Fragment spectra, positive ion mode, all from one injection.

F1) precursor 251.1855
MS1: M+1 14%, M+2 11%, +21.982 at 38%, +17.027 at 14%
vs (> 60 %): m/z 59.050 [C3H7O+]
s (25–60 %): m/z 98.985; 101.097 [C6H13O+]
m (5–25 %): m/z 57.034 [C3H5O+]; 83.086 [C6H11+]; 89.060 [C4H9O2+]; 117.092 [C6H13O2+]; 153.070; 159.042
w (≤ 5 %): m/z 57.071; 61.066; 75.045; 80.948; 97.007; 99.081; 119.107; 149.024; 191.143; 233.036; 233.154; 233.190; 251.187 [C12H27O5+ (precursor)]
-> Ion C12H27O5+, likely [M+H]+ of C12H26O5; structure open. Likely class: Organooxygen compounds. It comes off at 353 s. Collision energy 27.5.
Candidates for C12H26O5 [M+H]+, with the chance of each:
- Tetrapropylene glycol, CC(O)COC(C)COC(C)COC(C)CO 31%
- 1-[2-[2-(2-hydroxypropoxy)propoxy]propoxy]propan-2-ol, CC(O)COCC(C)OCC(C)OCC(C)O 6%
- 3-[3-[3-(3-hydroxypropoxy)propoxy]propoxy]propan-1-ol, OCCCOCCCOCCCOCCCO 5%
- CC(O)COC(C)COCC(C)OCC(C)O 3%
- other 55%

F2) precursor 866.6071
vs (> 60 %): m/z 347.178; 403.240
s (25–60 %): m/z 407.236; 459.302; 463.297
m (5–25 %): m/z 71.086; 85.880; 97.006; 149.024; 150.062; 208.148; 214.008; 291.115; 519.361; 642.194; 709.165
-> Unassigned. It comes off at 335 s. Collision energy 27.5.

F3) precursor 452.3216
vs (> 60 %): m/z 89.060 [C4H9O2+]; 145.123 [C8H17O2+]; 163.133 [C8H19O3+]
s (25–60 %): m/z 133.086 [C6H13O3+]; 155.070 [C8H11O3+]; 239.149 [C10H23O6+]; 317.196
m (5–25 %): m/z 57.071 [C4H9+]; 60.082; 61.085; 80.948; 97.008; 101.097 [C6H13O+]; 107.071 [C4H11O3+]; 111.044 [C6H7O2+]; 149.117 [C7H17O3+]; 157.086 [C8H13O3+]; 173.081 [C8H13O4+]; 177.112 [C8H17O4+]; 217.107 [C10H17O5+]; 255.160; 261.133
-> The ion is C22H46NO8+. It comes off at 337 s. Collision energy 27.5.

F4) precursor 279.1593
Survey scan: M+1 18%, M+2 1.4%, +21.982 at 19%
vs (> 60 %): m/z 149.024 [C8H5O3+]
m (5–25 %): m/z 57.071 [C4H9+]; 167.034 [C8H7O4+]; 191.071 [C11H11O3+ loss of C5H12O]; 209.081 [C11H13O4+ loss of C5H10]
w (≤ 5 %): m/z 71.086 [C5H11+]; 80.949
-> Ion C16H23O4+, likely [M+H]+ of C16H22O4; structure open. Likely class: Benzene and substituted derivatives. It comes off at 355 s. Collision energy 27.5.
Candidates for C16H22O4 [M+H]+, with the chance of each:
- 2-O-pentan-2-yl 1-O-propyl benzene-1,2-dicarboxylate, CCCOC(=O)c1ccccc1C(=O)OC(C)CCC 6%
- Dibutyl phthalate, CCCCOC(=O)c1ccccc1C(=O)OCCCC 4%
- Diisobutyl phthalate, CC(C)COC(=O)c1ccccc1C(=O)OCC(C)C 3%
- other 87%

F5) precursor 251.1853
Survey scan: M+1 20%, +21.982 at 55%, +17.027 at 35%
vs (> 60 %): m/z 59.050 [C3H7O+]
s (25–60 %): m/z 98.985; 101.097 [C6H13O+]; 149.024
m (5–25 %): m/z 57.034 [C3H5O+]; 57.071 [C4H9+]; 83.086 [C6H11+]; 89.060 [C4H9O2+]; 117.091 [C6H13O2+]; 153.070; 159.042; 191.071; 209.082; 233.037
w (≤ 5 %): m/z 75.045; 77.060; 80.949; 95.050; 97.007; 167.034; 175.016; 175.133
-> Ion C12H27O5+, likely [M+H]+ of C12H26O5; structure open. Likely class: Organooxygen compounds. It comes off at 333 s. Collision energy 27.5.
Candidates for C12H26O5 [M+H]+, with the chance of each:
- Tetrapropylene glycol, CC(O)COC(C)COC(C)COC(C)CO 31%
- 1-[2-[2-(2-hydroxypropoxy)propoxy]propoxy]propan-2-ol, CC(O)COCC(C)OCC(C)OCC(C)O 6%
- 3-[3-[3-(3-hydroxypropoxy)propoxy]propoxy]propan-1-ol, OCCCOCCCOCCCOCCCO 5%
- CC(O)COC(C)COCC(C)OCC(C)O 3%
- other 55%

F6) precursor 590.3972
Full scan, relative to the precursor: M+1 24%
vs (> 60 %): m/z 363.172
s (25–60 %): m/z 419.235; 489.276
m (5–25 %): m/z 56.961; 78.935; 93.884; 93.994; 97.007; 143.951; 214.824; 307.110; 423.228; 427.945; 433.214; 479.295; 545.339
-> No confident match or formula. It comes off at 332 s. Collision energy 27.5.

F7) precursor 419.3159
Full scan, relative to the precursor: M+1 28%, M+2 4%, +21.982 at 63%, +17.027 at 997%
vs (> 60 %): m/z 71.086 [C5H11+]
s (25–60 %): m/z 57.071 [C4H9+]; 85.102 [C6H13+]; 149.024 [C8H5O3+]
m (5–25 %): m/z 167.034 [C8H7O4+]; 191.071 [C11H11O3+]; 209.081 [C11H13O4+]
w (≤ 5 %): m/z 69.071; 97.008
-> Formula only (level 4): C26H42O4, [M+H]+. It comes off at 357 s. Collision energy 27.5.

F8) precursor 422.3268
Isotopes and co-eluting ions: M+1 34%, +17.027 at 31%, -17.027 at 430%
vs (> 60 %): m/z 149.024 [C8H5O3+]
s (25–60 %): m/z 71.086 [C5H11+]; 167.034 [C8H7O4+]
m (5–25 %): m/z 57.071 [C4H9+]; 80.949; 82.946; 90.977; 97.008; 127.112 [C8H15O+]; 158.965; 191.071 [C11H11O3+]; 209.081 [C11H13O4+]; 218.920; 226.952; 306.852
w (≤ 5 %): m/z 89.060; 109.956; 113.133; 133.086; 164.921; 216.924; 275.344
-> Ion C25H44NO4+, likely [M+NH4]+ of C25H40O4; structure open. Likely class: Benzene and substituted derivatives. It comes off at 353 s. Collision energy 27.5.
Candidates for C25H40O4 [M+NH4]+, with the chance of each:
- 1-O-propyl 4-O-tetradecyl benzene-1,4-dicarboxylate, CCCCCCCCCCCCCCOC(=O)c1ccc(C(=O)OCCC)cc1 19%
- other 81%

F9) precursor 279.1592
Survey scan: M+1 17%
vs (> 60 %): m/z 149.024 [C8H5O3+]
m (5–25 %): m/z 57.071 [C4H9+]; 71.086 [C5H11+]; 167.034 [C8H7O4+]; 191.070 [C11H11O3+ loss of C5H12O]; 209.081 [C11H13O4+ loss of C5H10]
-> Ion C16H23O4+, likely [M+H]+ of C16H22O4; structure open. Likely class: Benzene and substituted derivatives. It comes off at 344 s. Collision energy 27.5.
Candidates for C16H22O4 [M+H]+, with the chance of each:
- 2-O-pentan-2-yl 1-O-propyl benzene-1,2-dicarboxylate, CCCOC(=O)c1ccccc1C(=O)OC(C)CCC 6%
- Dibutyl phthalate, CCCCOC(=O)c1ccccc1C(=O)OCCCC 4%
- Diisobutyl phthalate, CC(C)COC(=O)c1ccccc1C(=O)OCC(C)C 3%
- other 87%

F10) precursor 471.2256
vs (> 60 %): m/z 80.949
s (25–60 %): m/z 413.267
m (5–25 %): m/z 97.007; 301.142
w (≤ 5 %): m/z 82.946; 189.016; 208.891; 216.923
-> No confident match or formula. It comes off at 334 s. Collision energy 27.5.

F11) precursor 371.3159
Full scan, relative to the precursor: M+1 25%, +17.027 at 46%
vs (> 60 %): m/z 129.055 [C6H9O3+]; 147.065 [C6H11O4+]
s (25–60 %): m/z 71.086 [C5H11+]; 101.060 [C5H9O2+]; 111.045 [C6H7O2+]; 171.102
m (5–25 %): m/z 57.071 [C4H9+]; 189.113; 231.159
w (≤ 5 %): m/z 55.055 [C4H7+]; 65.881; 83.050; 91.058; 207.123
-> [M+H]+ of C22H42O4. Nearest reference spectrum Di(2-ethylhexyl) adipate, CCCCC(CC)COC(=O)CCCCC(=O)OCC(CC)CCCC; the fit is partial, so an isomer is as likely. (Fatty Acyls). It comes off at 339 s. Collision energy 27.5.

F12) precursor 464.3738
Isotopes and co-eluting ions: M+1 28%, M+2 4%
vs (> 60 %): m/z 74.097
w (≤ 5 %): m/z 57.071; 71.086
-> Ion formula probably C28H50NO4+. It comes off at 329 s. Collision energy 27.5.

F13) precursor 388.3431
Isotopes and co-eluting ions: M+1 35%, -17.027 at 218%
vs (> 60 %): m/z 129.055 [C6H9O3+]; 147.065 [C6H11O4+]
m (5–25 %): m/z 57.071 [C4H9+]; 71.086 [C5H11+]; 101.060 [C5H9O2+]; 111.045 [C6H7O2+]; 171.102 [C9H15O3+]; 189.113 [C9H17O4+]; 231.159 [C12H23O4+]
w (≤ 5 %): m/z 55.055; 89.060; 113.133; 133.087; 207.123
-> The ion is C22H46NO4+. Likely class: Fatty Acyls. It comes off at 339 s. Collision energy 27.5.

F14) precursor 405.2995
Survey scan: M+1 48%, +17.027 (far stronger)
vs (> 60 %): m/z 71.086 [C5H11+]
s (25–60 %): m/z 57.071 [C4H9+]; 149.024 [C8H5O3+]
m (5–25 %): m/z 80.949; 85.102 [C6H13+]; 97.008; 167.034 [C8H7O4+]; 191.071 [C11H11O3+]; 209.081 [C11H13O4+]
w (≤ 5 %): m/z 82.946; 113.133 [C8H17+]; 127.112
-> Ion C25H41O4+, likely [M+H]+ of C25H40O4; structure open. Likely class: Benzene and substituted derivatives. It comes off at 340 s. Collision energy 27.5.
Candidates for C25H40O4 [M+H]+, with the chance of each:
- 1-O-propyl 2-O-tetradecyl benzene-1,2-dicarboxylate, CCCCCCCCCCCCCCOC(=O)c1ccccc1C(=O)OCCC 30%
- CC(C)CCCCCCOC(=O)c1ccccc1C(=O)OCCCCCC(C)C 14%
- 2-O-nonyl 1-O-octyl benzene-1,2-dicarboxylate, CCCCCCCCCOC(=O)c1ccccc1C(=O)OCCCCCCCC 5%
- 2-O-(4-methylpentyl) 1-O-undecyl benzene-1,2-dicarboxylate, CCCCCCCCCCCOC(=O)c1ccccc1C(=O)OCCCC(C)C 3%
- other 48%

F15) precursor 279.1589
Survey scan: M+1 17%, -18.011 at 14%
vs (> 60 %): m/z 149.024 [C8H5O3+]
m (5–25 %): m/z 57.071 [C4H9+]; 71.086 [C5H11+]; 167.034 [C8H7O4+]; 191.070 [C11H11O3+ loss of C5H12O]; 209.081 [C11H13O4+ loss of C5H10]
-> Ion C16H23O4+, likely [M+H]+ of C16H22O4; structure open. Likely class: Benzene and substituted derivatives. It comes off at 333 s. Collision energy 27.5.
Candidates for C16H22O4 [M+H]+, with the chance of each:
- 2-O-pentan-2-yl 1-O-propyl benzene-1,2-dicarboxylate, CCCOC(=O)c1ccccc1C(=O)OC(C)CCC 6%
- Dibutyl phthalate, CCCCOC(=O)c1ccccc1C(=O)OCCCC 4%
- Diisobutyl phthalate, CC(C)COC(=O)c1ccccc1C(=O)OCC(C)C 3%
- other 87%

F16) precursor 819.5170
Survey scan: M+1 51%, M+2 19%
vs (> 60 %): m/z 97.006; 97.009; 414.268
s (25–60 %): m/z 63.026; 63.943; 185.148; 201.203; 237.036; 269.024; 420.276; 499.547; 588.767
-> Not annotated. It comes off at 342 s. Collision energy 27.5.

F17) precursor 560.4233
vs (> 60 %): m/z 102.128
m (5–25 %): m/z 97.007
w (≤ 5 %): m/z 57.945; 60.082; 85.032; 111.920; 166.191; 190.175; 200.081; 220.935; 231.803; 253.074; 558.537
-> No annotation. It comes off at 340 s. Collision energy 27.5.

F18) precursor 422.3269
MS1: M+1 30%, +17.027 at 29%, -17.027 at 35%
vs (> 60 %): m/z 149.024 [C8H5O3+]
s (25–60 %): m/z 71.086 [C5H11+]; 167.034 [C8H7O4+]
m (5–25 %): m/z 57.071 [C4H9+]; 90.977; 191.071 [C11H11O3+]; 209.081 [C11H13O4+]
w (≤ 5 %): m/z 80.949; 82.946; 113.133; 127.112; 158.964; 218.920
-> Ion C25H44NO4+, likely [M+NH4]+ of C25H40O4; structure open. Likely class: Benzene and substituted derivatives. It comes off at 341 s. Collision energy 27.5.
Candidates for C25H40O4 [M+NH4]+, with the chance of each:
- 1-O-propyl 4-O-tetradecyl benzene-1,4-dicarboxylate, CCCCCCCCCCCCCCOC(=O)c1ccc(C(=O)OCCC)cc1 19%
- other 81%

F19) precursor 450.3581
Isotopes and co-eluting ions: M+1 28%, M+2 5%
vs (> 60 %): m/z 60.082; 71.086 [C5H11+]
s (25–60 %): m/z 57.071 [C4H9+]; 85.102 [C6H13+]; 149.024 [C8H5O3+]
m (5–25 %): m/z 65.940; 65.942; 97.008; 128.954; 167.034 [C8H7O4+]; 191.071 [C11H11O3+]; 209.081 [C11H13O4+]
w (≤ 5 %): m/z 59.050; 80.949; 90.977; 113.133 [C8H17+]; 127.112; 127.148 [C9H19+]; 179.841; 231.195; 276.717; 395.990
-> The ion is C27H48NO4+. Likely class: Benzene and substituted derivatives. It comes off at 352 s. Collision energy 27.5.

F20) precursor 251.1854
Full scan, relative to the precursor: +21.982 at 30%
vs (> 60 %): m/z 59.050 [C3H7O+]
s (25–60 %): m/z 98.985; 101.097 [C6H13O+]
m (5–25 %): m/z 57.034 [C3H5O+]; 89.060 [C4H9O2+]; 95.050 [C6H7O+]; 117.091 [C6H13O2+]; 149.024; 153.070; 159.042
w (≤ 5 %): m/z 57.071; 75.045 [C3H7O2+]; 77.060; 80.948; 83.086 [C6H11+]; 97.006; 97.009; 119.107 [C6H15O2+]; 121.123; 174.993; 233.037; 233.190
-> Ion C12H27O5+, likely [M+H]+ of C12H26O5; structure open. Likely class: Organooxygen compounds. It comes off at 343 s. Collision energy 27.5.
Candidates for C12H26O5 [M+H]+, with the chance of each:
- Tetrapropylene glycol, CC(O)COC(C)COC(C)COC(C)CO 31%
- 1-[2-[2-(2-hydroxypropoxy)propoxy]propoxy]propan-2-ol, CC(O)COCC(C)OCC(C)OCC(C)O 6%
- 3-[3-[3-(3-hydroxypropoxy)propoxy]propoxy]propan-1-ol, OCCCOCCCOCCCOCCCO 5%
- CC(O)COC(C)COCC(C)OCC(C)O 3%
- other 55%

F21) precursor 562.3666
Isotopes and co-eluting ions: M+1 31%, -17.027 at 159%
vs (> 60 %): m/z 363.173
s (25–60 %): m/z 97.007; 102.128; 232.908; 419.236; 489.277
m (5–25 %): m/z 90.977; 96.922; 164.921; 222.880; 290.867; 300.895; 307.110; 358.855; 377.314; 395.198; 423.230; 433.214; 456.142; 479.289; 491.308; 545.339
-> Unassigned. It comes off at 351 s. Collision energy 27.5.

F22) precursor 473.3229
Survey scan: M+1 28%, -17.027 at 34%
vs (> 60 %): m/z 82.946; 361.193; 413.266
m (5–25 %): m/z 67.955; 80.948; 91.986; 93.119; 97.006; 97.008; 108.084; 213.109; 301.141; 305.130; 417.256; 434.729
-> Unknown. It comes off at 332 s. Collision energy 27.5.

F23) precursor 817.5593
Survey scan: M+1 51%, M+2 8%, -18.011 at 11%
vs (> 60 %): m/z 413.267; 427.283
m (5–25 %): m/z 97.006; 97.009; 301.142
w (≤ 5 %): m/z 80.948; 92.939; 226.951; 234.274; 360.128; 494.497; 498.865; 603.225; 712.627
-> Unassigned. It comes off at 351 s. Collision energy 27.5.

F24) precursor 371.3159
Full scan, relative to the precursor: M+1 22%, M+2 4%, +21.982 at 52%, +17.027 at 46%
vs (> 60 %): m/z 129.055 [C6H9O3+]; 147.065 [C6H11O4+]
s (25–60 %): m/z 71.086 [C5H11+]; 101.060 [C5H9O2+]; 111.045 [C6H7O2+]; 171.102
m (5–25 %): m/z 57.071 [C4H9+]; 91.058; 189.112; 231.160
w (≤ 5 %): m/z 55.055 [C4H7+]; 73.048; 83.050; 97.008; 207.123; 285.010
-> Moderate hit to Di(2-ethylhexyl) adipate, C(=O)(CCCCC(=O)OCC(CC)CCCC)OCC(CC)CCCC; C22H42O4 as [M+H]+. The formula is firmer than the structure. (Fatty Acyls). It comes off at 361 s. Collision energy 27.5.

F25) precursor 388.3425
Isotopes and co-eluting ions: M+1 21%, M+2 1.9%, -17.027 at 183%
vs (> 60 %): m/z 129.055 [C6H9O3+]; 147.065 [C6H11O4+]
m (5–25 %): m/z 57.071 [C4H9+]; 71.086 [C5H11+]; 89.060; 97.005; 97.008; 101.060 [C5H9O2+]; 111.045 [C6H7O2+]; 133.086; 171.102 [C9H15O3+]; 189.112 [C9H17O4+]; 207.123; 228.768
w (≤ 5 %): m/z 90.977; 113.133 [C8H17+]; 122.047; 123.935; 148.031; 218.766; 231.161 [C12H23O4+]; 268.118
-> Di(2-ethylhexyl) adipate, CCCCC(CC)COC(=O)CCCCC(=O)OCC(CC)CCCC; C22H42O4, [M+NH4]+. No standard was run. Likely class: Fatty Acyls. It comes off at 328 s. Collision energy 27.5.
Candidates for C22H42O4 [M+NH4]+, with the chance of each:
- Di(2-ethylhexyl) adipate, CCCCC(CC)COC(=O)CCCCC(=O)OCC(CC)CCCC 91%
- other 9%

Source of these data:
Species: Homo sapiens
Mass spectrometer: Thermo Q Exactive Orbitrap
Study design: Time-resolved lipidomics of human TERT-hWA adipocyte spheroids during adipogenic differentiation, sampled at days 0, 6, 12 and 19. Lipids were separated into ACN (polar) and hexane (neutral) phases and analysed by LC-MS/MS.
This injection: strain: TERT-hWA; treatment: adipogenic differentiation cocktail; method: hexane phase; reversed phase C18; positive mode; material: Adipocyte spheroids; time: day 12; extract: hexane phase
Data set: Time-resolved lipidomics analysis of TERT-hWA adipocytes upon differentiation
